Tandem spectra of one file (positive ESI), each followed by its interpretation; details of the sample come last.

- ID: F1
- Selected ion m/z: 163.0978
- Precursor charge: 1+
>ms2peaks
(54.0348, 100) <C3H4N+>
(67.0299, 3)
(81.0455, 62) <C4H5N2+ (C4H6N2 lost)>
(82.0533, 39)
(95.0610, 6) <C5H7N2+ (C3H4N2 lost)>
(97.0768, 4) <C5H9N2+ (C3H2N2 lost)>
(98.0718, 9) <C4H8N3+ (C4H3N lost)>
(122.0716, 89) <C6H8N3+ (C2H3N lost)>
(123.0793, 37) <C6H9N3+•>
(136.0870, 40) <C7H10N3+ (HCN lost)>
(140.0820, 38)
(163.0979, 88) <C8H11N4+ (precursor)>
//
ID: The ion is C8H11N4+. It comes off at 3291 s.

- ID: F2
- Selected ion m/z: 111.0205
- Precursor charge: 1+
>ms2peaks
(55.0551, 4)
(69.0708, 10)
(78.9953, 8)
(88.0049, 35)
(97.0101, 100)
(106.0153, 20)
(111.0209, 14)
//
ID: Unknown. It comes off at 2350 s.

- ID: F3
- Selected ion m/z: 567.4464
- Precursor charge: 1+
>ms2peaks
(57.0708, 32) <C4H9+>
(71.0862, 35) <C5H11+>
(73.0654, 8) <C4H9O+>
(85.1019, 20) <C6H13+>
(89.0604, 100) <C4H9O2+>
(92.0099, 15)
(133.0860, 38) <C6H13O3+>
(170.7899, 7)
(329.3024, 7)
(371.2285, 8) <C16H35O9+>
(388.2288, 7)
(536.3898, 7)
(544.9948, 6)
(567.4415, 14)
//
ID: Ion C30H63O9+, likely [M+H]+ of C30H62O9; structure open. Likely class: Organooxygen compounds. It comes off at 2615 s.
Ranked candidates for C30H62O9 [M+H]+: CCCCCCCCCCCCCCOCCOCCOCCOCCOCCOCCOCCOCCO (51%) | other (49%)

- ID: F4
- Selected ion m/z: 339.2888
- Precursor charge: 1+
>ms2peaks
(55.0553, 25) <C4H7+>
(57.0345, 17) <C3H5O+>
(57.0708, 18) <C4H9+>
(67.0551, 18) <C5H7+>
(69.0707, 53) <C5H9+>
(81.0707, 23) <C6H9+>
(83.0862, 31) <C6H11+>
(93.0706, 15) <C7H9+>
(95.0861, 33) <C7H11+>
(97.1017, 21) <C7H13+>
(109.1015, 16) <C8H13+>
(121.1014, 16) <C9H13+>
(135.1165, 13) <C10H15+>
(339.2895, 100) <C21H39O3+ (precursor)>
//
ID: Ion C21H39O3+, likely [M+H-H2O]+ of C21H40O4; structure open. It comes off at 2567 s.

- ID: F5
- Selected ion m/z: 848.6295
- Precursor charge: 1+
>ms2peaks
(71.0864, 29) <C5H11+>
(73.0656, 10) <C4H9O+>
(85.1019, 20) <C6H13+>
(87.0447, 14) <C4H7O2+>
(89.0604, 100) <C4H9O2+>
(92.0112, 5)
(107.0705, 9) <C4H11O3+>
(117.0912, 12) <C6H13O2+>
(133.0859, 33) <C6H13O3+>
(177.1125, 12) <C8H17O4+>
(278.0298, 4)
(333.2406, 4)
(831.5979, 13)
(848.6302, 77) <C42H90NO15+ (precursor)>
//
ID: Ion C42H90NO15+, likely [M+NH4]+ of C42H86O15; structure open. Likely class: Organooxygen compounds. It comes off at 2561 s.
Ranked candidates for C42H86O15 [M+NH4]+: CCCCCCCCCCCCCCOCCOCCOCCOCCOCCOCCOCCOCCOCCOCCOCCOCCOCCOCCO (30%) | other (70%)

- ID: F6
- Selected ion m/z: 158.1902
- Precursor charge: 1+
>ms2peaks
(57.0709, 12) <C4H9+>
(58.9578, 5)
(75.9134, 6)
(158.1904, 100) <C10H24N+ (precursor)>
//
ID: The ion is C10H24N+. Likely class: Organonitrogen compounds. It comes off at 3210 s.

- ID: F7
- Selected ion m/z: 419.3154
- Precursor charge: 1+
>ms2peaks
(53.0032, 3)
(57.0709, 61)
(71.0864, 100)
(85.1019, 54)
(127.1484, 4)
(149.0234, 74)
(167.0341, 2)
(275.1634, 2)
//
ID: No confident match or formula. It comes off at 3069 s.

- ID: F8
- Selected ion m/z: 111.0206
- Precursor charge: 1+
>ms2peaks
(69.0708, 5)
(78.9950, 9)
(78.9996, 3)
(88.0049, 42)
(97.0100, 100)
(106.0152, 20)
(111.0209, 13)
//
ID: No confident match or formula. It comes off at 2406 s.

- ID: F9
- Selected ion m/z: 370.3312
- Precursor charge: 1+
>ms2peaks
(56.0710, 5)
(75.8977, 7)
(75.9161, 7)
(82.0249, 6)
(106.0868, 41) <C4H12NO2+>
(116.8743, 7)
(170.7931, 9)
(308.2953, 100) <C20H38NO+ (C2H6O2 lost)>
(324.3248, 7)
(325.3295, 13)
(352.3203, 10)
(370.3322, 22) <C22H44NO3+ (precursor)>
//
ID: The ion is C22H44NO3+. It comes off at 2463 s.

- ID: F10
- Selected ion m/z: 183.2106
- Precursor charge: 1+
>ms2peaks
(53.0031, 7)
(57.0709, 100) <C4H9+>
(71.0865, 56) <C5H11+>
(75.8985, 7)
(75.9190, 7)
(78.9678, 12)
(85.1019, 26) <C6H13+ (C7H14 lost)>
(114.9492, 8)
(131.9747, 10)
(132.9588, 20)
(136.9733, 9)
(155.9749, 25)
(156.1113, 7)
(177.9566, 20)
//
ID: The ion is C13H27+. It comes off at 2489 s.

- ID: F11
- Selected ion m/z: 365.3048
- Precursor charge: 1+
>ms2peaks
(55.0552, 23) <C4H7+>
(67.0552, 74) <C5H7+>
(69.0708, 36) <C5H9+>
(79.0550, 29) <C6H7+>
(81.0706, 100) <C6H9+>
(83.0863, 22) <C6H11+>
(93.0704, 39) <C7H9+>
(95.0861, 89) <C7H11+>
(107.0863, 34) <C8H11+>
(109.1017, 52) <C8H13+>
(121.1014, 43) <C9H13+>
(135.1169, 34) <C10H15+>
(287.2732, 18)
(305.2829, 28)
//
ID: The ion is C23H41O3+. It comes off at 2564 s.

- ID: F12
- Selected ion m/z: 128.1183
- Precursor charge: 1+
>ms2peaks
(62.9439, 7)
(66.9300, 7)
(70.0660, 25) <C4H8N+ (C2H6N2 lost)>
(72.0885, 7)
(72.9708, 8)
(85.0765, 8) <C4H9N2+ (C2H5N lost)>
(111.0920, 100) <C6H11N2+ (NH3 lost)>
(128.1186, 22) <C6H14N3+ (precursor)>
//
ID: The ion is C6H14N3+. It comes off at 2598 s.
Ranked candidates for C6H13N3 [M+H]+: (2-methyl-1,4,5,6-tetrahydropyrimidin-6-yl)methanamine, CC1=NCCC(CN)N1 (6%) | 3-(3-aminopropylamino)propanenitrile, N#CCCNCCCN (6%) | other (88%)

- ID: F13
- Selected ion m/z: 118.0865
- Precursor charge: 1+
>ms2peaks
(54.0341, 3) <C3H4N+ (C2H8O2 lost)>
(62.0020, 3)
(72.0816, 11) <C4H10N+ (CH2O2 lost)>
(75.9167, 4)
(118.0865, 100) <C5H12NO2+ (precursor)>
//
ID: The ion is C5H12NO2+. Likely class: Carboxylic acids and derivatives. It comes off at 2954 s.

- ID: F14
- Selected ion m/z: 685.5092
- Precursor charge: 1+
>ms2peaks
(57.0708, 36) <C4H9+>
(65.0980, 5)
(71.0862, 24) <C5H11+>
(73.0656, 13) <C4H9O+>
(85.1018, 16) <C6H13+>
(87.0447, 11) <C4H7O2+>
(89.0604, 100) <C4H9O2+>
(107.0703, 9) <C4H11O3+>
(133.0857, 42) <C6H13O3+>
(177.1120, 10) <C8H17O4+>
(683.4570, 10)
//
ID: Ion C35H73O12+, likely [M+H]+ of C35H72O12; structure open. Likely class: Organooxygen compounds. It comes off at 2443 s.
Ranked candidates for C35H72O12 [M+H]+: CCCCCCCCCCCCCOCCOCCOCCOCCOCCOCCOCCOCCOCCOCCOCCO (30%) | CC(C)CCCCCCCCCCOCCOCCOCCOCCOCCOCCOCCOCCOCCOCCOCCO (9%) | CCCCCCC(C)CCCCCOCCOCCOCCOCCOCCOCCOCCOCCOCCOCCOCCO (in silico) (3%) | other (58%)

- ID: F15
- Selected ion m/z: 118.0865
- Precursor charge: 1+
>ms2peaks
(59.0739, 6)
(72.0816, 14) <C4H10N+ (CH2O2 lost)>
(92.0111, 5)
(94.9439, 5)
(100.1123, 4)
(118.0866, 100) <C5H12NO2+ (precursor)>
//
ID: The ion is C5H12NO2+. Likely class: Carboxylic acids and derivatives. It comes off at 2999 s.

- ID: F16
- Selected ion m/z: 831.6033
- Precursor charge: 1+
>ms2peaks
(71.0863, 24) <C5H11+>
(73.0654, 11) <C4H9O+>
(85.1018, 16) <C6H13+>
(87.0447, 20) <C4H7O2+>
(89.0604, 100) <C4H9O2+>
(107.0711, 8) <C4H11O3+>
(117.0915, 11) <C6H13O2+>
(133.0859, 40) <C6H13O3+>
(170.8534, 7)
(177.1120, 19) <C8H17O4+>
(285.2784, 10)
(488.6902, 7)
(683.4658, 12)
(787.0355, 6)
//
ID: Ion C42H87O15+, likely [M+H]+ of C42H86O15; structure open. It comes off at 2562 s.
Ranked candidates for C42H86O15 [M+H]+: CCCCCCCCCCCCCCOCCOCCOCCOCCOCCOCCOCCOCCOCCOCCOCCOCCOCCOCCO (50%) | other (50%)

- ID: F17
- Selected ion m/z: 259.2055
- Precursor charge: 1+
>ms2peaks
(87.9873, 4)
(105.0275, 4)
(147.1165, 11) <C11H15+>
(161.1324, 11) <C12H17+ (C6H10O lost)>
(170.7915, 5)
(189.1273, 100) <C13H17O+ (C5H10 lost)>
(247.1066, 4)
//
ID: The ion is C18H27O+. It comes off at 2467 s.

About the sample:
Instrument: Q Exactive
Material: sewage sludge
Method: iterative inclusion list acquisition
Project: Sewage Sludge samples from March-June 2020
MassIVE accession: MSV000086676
